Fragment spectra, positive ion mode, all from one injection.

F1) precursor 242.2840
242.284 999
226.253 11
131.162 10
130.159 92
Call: Composition C16H36N+; not identified further. Class: Organonitrogen compounds. tR 5.3 min.
Peaks:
- 242.284 = C16H36N+ precursor
- 226.253 = C15H32N+ loss of CH4
- 130.159 = C8H20N+

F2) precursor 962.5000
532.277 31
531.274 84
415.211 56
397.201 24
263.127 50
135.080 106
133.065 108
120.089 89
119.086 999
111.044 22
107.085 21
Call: No confident match or formula. tR 5.3 min.

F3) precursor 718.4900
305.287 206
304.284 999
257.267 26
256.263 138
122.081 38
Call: No confident match or formula. tR 5.3 min.

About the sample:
Listed for the study as a whole: Homo sapiens, Propionibacterium acnes
Acquired on: Q Exactive
Preparation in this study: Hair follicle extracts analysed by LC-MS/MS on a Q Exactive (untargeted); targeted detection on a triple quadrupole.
Study: hair follicles propimycin detection
